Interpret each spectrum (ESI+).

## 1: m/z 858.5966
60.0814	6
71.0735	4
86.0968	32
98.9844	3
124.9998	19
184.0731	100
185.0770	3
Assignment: Lipid: PC 42:8 (C50H84NO8P, [M+H]+). Eluted at 4.2 min.
Fragment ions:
184.0731 C5H15NO4P+
124.9998 C2H6O4P+
86.0968 C5H12N+
60.0814 C3H10N+

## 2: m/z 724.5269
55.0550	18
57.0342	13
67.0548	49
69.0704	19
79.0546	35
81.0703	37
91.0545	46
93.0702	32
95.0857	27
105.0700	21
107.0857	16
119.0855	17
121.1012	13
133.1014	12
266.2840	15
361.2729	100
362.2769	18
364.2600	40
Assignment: The ion is C41H75NO7P+. Class: Glycerophospholipids. Eluted at 4.2 min.
Fragment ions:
364.2600 C18H39NO4P+
361.2729 C23H37O3+
266.2840 C18H36N+
133.1014 C10H13+
121.1012 C9H13+
119.0855 C9H11+
107.0857 C8H11+
105.0700 C8H9+
95.0857 C7H11+
93.0702 C7H9+
91.0545 C7H7+
81.0703 C6H9+
79.0546 C6H7+
69.0704 C5H9+
67.0548 C5H7+
57.0342 C3H5O+
55.0550 C4H7+

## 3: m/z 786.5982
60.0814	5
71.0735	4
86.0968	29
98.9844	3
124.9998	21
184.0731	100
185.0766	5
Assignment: phosphatidylcholine; PC 36:2; C44H84NO8P; [M+H]+. Sum composition; the individual chains are not resolved. Eluted at 4.2 min.
Fragment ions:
184.0731 C5H15NO4P+
124.9998 C2H6O4P+
86.0968 C5H12N+
60.0814 C3H10N+

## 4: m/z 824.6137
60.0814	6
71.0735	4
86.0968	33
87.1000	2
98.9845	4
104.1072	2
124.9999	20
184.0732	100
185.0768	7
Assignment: The ion is C47H87NO8P+. Class: Glycerophospholipids. Eluted at 4.2 min.
Fragment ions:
184.0732 C5H15NO4P+
124.9999 C2H6O4P+
98.9845 H4O4P+
86.0968 C5H12N+
60.0814 C3H10N+

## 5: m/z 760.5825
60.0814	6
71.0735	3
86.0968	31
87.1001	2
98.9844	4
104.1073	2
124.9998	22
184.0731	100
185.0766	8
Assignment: [M+H]+ of PC 34:1, C42H82NO8P (rule-based lipid annotation). Only the total of carbons and double bonds is known. Eluted at 4.2 min.
Fragment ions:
184.0731 C5H15NO4P+
124.9998 C2H6O4P+
98.9844 H4O4P+
86.0968 C5H12N+
60.0814 C3H10N+

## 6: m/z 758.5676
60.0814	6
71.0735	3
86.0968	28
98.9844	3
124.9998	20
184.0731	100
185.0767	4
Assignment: Lipid: PC 34:2 (C42H80NO8P, [M+H]+). Only the total of carbons and double bonds is known. Eluted at 4.2 min.
Fragment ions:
184.0731 C5H15NO4P+
124.9998 C2H6O4P+
86.0968 C5H12N+
60.0814 C3H10N+

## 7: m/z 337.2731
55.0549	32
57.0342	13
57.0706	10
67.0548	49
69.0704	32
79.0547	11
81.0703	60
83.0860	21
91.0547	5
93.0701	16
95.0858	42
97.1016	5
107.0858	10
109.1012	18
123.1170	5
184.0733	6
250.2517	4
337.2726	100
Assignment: The ion is C21H37O3+. Eluted at 4.3 min.
Fragment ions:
337.2726 C21H37O3+ (precursor)
123.1170 C9H15+
109.1012 C8H13+
107.0858 C8H11+
97.1016 C7H13+
95.0858 C7H11+
93.0701 C7H9+
91.0547 C7H7+
83.0860 C6H11+
81.0703 C6H9+
79.0547 C6H7+
69.0704 C5H9+
67.0548 C5H7+
57.0706 C4H9+
57.0342 C3H5O+
55.0549 C4H7+

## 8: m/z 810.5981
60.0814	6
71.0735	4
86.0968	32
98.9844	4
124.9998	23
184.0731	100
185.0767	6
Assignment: Fragments are those of a phosphatidylcholine. Mass fits PC 38:4, C46H84NO8P, as [M+H]+. Only the total of carbons and double bonds is known. Eluted at 4.3 min.
Fragment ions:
184.0731 C5H15NO4P+
124.9998 C2H6O4P+
86.0968 C5H12N+
60.0814 C3H10N+

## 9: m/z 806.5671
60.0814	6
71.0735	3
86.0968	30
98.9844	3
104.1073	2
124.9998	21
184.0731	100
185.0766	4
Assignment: phosphatidylcholine; PC 38:6; C46H80NO8P; [M+H]+. Eluted at 4.3 min.
Fragment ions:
184.0731 C5H15NO4P+
124.9998 C2H6O4P+
86.0968 C5H12N+
60.0814 C3H10N+

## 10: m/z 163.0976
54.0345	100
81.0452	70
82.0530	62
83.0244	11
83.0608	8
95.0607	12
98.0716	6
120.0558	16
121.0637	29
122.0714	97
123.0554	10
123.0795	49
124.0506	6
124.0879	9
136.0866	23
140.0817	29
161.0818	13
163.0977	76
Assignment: The ion is C8H11N4+. Eluted at 4.3 min.
Fragment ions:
163.0977 C8H11N4+ (precursor)
136.0866 C7H10N3+ (HCN lost)
124.0879 C6H10N3+ (C2HN lost)
123.0795 C6H9N3+•
122.0714 C6H8N3+ (C2H3N lost)
121.0637 C6H7N3+•
120.0558 C6H6N3+ (C2H5N lost)
98.0716 C4H8N3+ (C4H3N lost)
95.0607 C5H7N2+ (C3H4N2 lost)
83.0608 C4H7N2+ (C4H4N2 lost)
81.0452 C4H5N2+ (C4H6N2 lost)
54.0345 C3H4N+

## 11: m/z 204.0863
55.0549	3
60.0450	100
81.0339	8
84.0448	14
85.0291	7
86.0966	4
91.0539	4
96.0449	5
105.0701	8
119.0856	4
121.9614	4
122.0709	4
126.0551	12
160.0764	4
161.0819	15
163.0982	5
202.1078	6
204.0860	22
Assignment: The ion is C8H14NO5+. Eluted at 4.3 min.
Fragment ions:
204.0860 C8H14NO5+ (precursor)
161.0819 C7H13O4+ (HNCO lost)
126.0551 C6H8NO2+ (C2H6O3 lost)
96.0449 C5H6NO+
85.0291 C4H5O2+
84.0448 C4H6NO+
81.0339 C5H5O+
60.0450 C2H6NO+
Possible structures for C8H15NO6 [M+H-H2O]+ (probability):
N-Acetyl-glucopyranosylamine, CC(=O)NC1OC(CO)C(O)C(O)C1O 0.16
something else 0.84

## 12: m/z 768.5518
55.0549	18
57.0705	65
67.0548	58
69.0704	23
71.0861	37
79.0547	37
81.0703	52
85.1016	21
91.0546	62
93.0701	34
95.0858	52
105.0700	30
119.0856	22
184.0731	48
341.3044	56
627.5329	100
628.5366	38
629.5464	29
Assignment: The ion is C43H79NO8P+. Class: Glycerophospholipids. Eluted at 4.3 min.
Fragment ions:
627.5329 C41H71O4+
341.3044 C21H41O3+
184.0731 C5H15NO4P+
119.0856 C9H11+
105.0700 C8H9+
95.0858 C7H11+
93.0701 C7H9+
91.0546 C7H7+
85.1016 C6H13+
81.0703 C6H9+
79.0547 C6H7+
71.0861 C5H11+
69.0704 C5H9+
67.0548 C5H7+
57.0705 C4H9+
55.0549 C4H7+

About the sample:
Organism or sample type: Mus musculus
Mass spectrometer: Q Exactive Plus
Study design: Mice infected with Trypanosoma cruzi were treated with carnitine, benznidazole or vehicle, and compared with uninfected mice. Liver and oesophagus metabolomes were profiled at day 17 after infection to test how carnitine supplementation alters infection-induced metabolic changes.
Treatment: infected, vehicle (water)
Strain: C3H/HeJ
Method: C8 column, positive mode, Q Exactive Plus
Health: acute Chagas disease
Material: liver
Time: 17 days after infection
Title: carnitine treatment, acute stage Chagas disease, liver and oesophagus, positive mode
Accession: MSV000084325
